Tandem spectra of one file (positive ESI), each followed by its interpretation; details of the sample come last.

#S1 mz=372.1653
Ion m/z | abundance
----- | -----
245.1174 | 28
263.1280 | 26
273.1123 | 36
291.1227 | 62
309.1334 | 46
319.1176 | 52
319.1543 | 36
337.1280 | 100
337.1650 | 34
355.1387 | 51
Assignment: Ion C17H26NO8+, likely [M+NH4]+ of C17H22O8; structure open. It comes off at 275 s.
Peak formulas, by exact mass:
245.1174 = C15H17O3+
263.1280 = C15H19O4+
273.1123 = C16H17O4+ (loss of CH9NO4)
291.1227 = C16H19O5+ (loss of CH7NO3)
309.1334 = C16H21O6+ (loss of CH5NO2)
319.1176 = C17H19O6+ (loss of 2 H2O + NH3)
337.1280 = C17H21O7+ (loss of H2O + NH3)
355.1387 = C17H23O8+ (loss of NH3)

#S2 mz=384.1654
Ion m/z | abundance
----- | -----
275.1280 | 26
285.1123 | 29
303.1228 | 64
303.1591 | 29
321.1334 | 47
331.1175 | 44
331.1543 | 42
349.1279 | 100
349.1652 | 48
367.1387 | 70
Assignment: Ion formula C18H26NO8+; adduct and structure open. It comes off at 275 s.
Peak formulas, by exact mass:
275.1280 = C16H19O4+
285.1123 = C17H17O4+ (loss of CH9NO4)
303.1228 = C17H19O5+ (loss of CH7NO3)
321.1334 = C17H21O6+ (loss of CH5NO2)
331.1175 = C18H19O6+ (loss of 2 H2O + NH3)
349.1279 = C18H21O7+ (loss of H2O + NH3)
367.1387 = C18H23O8+ (loss of NH3)

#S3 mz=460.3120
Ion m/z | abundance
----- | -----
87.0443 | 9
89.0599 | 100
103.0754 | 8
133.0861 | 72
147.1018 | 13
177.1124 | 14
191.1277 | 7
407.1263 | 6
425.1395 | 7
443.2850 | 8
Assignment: Ion C20H46NO10+, likely [M+NH4]+ of C20H42O10; structure open. Class: Organooxygen compounds. It comes off at 272 s.
Peak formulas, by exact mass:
87.0443 = C4H7O2+
89.0599 = C4H9O2+
103.0754 = C5H11O2+
133.0861 = C6H13O3+
147.1018 = C7H15O3+
177.1124 = C8H17O4+
191.1277 = C9H19O4+
443.2850 = C20H43O10+ (loss of NH3)

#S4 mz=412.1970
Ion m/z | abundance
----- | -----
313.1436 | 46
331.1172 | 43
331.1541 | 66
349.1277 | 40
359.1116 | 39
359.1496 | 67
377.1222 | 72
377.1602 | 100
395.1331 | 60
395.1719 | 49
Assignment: Ion C20H30NO8+, likely [M+NH4]+ of C20H26O8; structure open. It comes off at 273 s.
Peak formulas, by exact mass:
313.1436 = C19H21O4+ (loss of CH9NO4)
331.1172 = C18H19O6+ (loss of C2H11NO2)
331.1541 = C19H23O5+ (loss of CH7NO3)
349.1277 = C18H21O7+ (loss of C2H9NO)
359.1496 = C20H23O6+ (loss of 2 H2O + NH3)
377.1602 = C20H25O7+ (loss of H2O + NH3)

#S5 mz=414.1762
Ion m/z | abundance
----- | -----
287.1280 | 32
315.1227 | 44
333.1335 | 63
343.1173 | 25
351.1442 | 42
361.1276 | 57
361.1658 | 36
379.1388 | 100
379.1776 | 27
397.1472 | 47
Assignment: Ion C19H28NO9+, likely [M+NH4]+ of C19H24O9; structure open. It comes off at 271 s.
Peak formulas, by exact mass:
287.1280 = C17H19O4+
315.1227 = C18H19O5+ (loss of CH9NO4)
333.1335 = C18H21O6+ (loss of CH7NO3)
343.1173 = C19H19O6+ (loss of H9NO3)
351.1442 = C18H23O7+ (loss of CH5NO2)
361.1276 = C19H21O7+ (loss of 2 H2O + NH3)
379.1388 = C19H23O8+ (loss of H2O + NH3)

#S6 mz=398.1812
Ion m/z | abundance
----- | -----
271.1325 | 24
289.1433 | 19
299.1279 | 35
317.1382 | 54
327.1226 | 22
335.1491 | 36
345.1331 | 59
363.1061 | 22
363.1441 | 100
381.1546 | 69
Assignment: Ion C19H28NO8+, likely [M+NH4]+ of C19H24O8; structure open. It comes off at 276 s.
Peak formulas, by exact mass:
271.1325 = C17H19O3+
289.1433 = C17H21O4+
299.1279 = C18H19O4+ (loss of CH9NO4)
317.1382 = C18H21O5+ (loss of CH7NO3)
327.1226 = C19H19O5+ (loss of H9NO3)
335.1491 = C18H23O6+ (loss of CH5NO2)
345.1331 = C19H21O6+ (loss of 2 H2O + NH3)
363.1441 = C19H23O7+ (loss of H2O + NH3)
381.1546 = C19H25O8+ (loss of NH3)

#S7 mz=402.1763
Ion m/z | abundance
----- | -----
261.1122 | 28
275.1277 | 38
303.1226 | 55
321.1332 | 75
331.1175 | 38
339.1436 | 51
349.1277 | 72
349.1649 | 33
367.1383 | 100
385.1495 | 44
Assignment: Ion formula C18H28NO9+; adduct and structure open. It comes off at 274 s.
Peak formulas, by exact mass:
261.1122 = C15H17O4+
275.1277 = C16H19O4+
303.1226 = C17H19O5+ (loss of CH9NO4)
321.1332 = C17H21O6+ (loss of CH7NO3)
331.1175 = C18H19O6+ (loss of H9NO3)
339.1436 = C17H23O7+ (loss of CH5NO2)
349.1277 = C18H21O7+ (loss of 2 H2O + NH3)
367.1383 = C18H23O8+ (loss of H2O + NH3)
385.1495 = C18H25O9+ (loss of NH3)

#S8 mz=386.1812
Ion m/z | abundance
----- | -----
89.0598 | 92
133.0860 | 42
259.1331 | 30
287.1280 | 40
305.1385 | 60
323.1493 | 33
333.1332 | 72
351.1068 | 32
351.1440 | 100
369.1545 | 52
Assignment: Ion C18H28NO8+, likely [M+NH4]+ of C18H24O8; structure open. It comes off at 274 s.
Peak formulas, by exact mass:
89.0598 = C4H9O2+
133.0860 = C6H13O3+
259.1331 = C16H19O3+
287.1280 = C17H19O4+ (loss of CH9NO4)
305.1385 = C17H21O5+ (loss of CH7NO3)
323.1493 = C17H23O6+ (loss of CH5NO2)
333.1332 = C18H21O6+ (loss of 2 H2O + NH3)
351.1440 = C18H23O7+ (loss of H2O + NH3)
369.1545 = C18H25O8+ (loss of NH3)

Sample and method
Source given for the study: Ocean Environmental Samples
Acquired on: Q Exactive
Method: Q Exactive LC-MS
Dataset: 220420 PlumesBlooms EnvMetabOrbi
Accession: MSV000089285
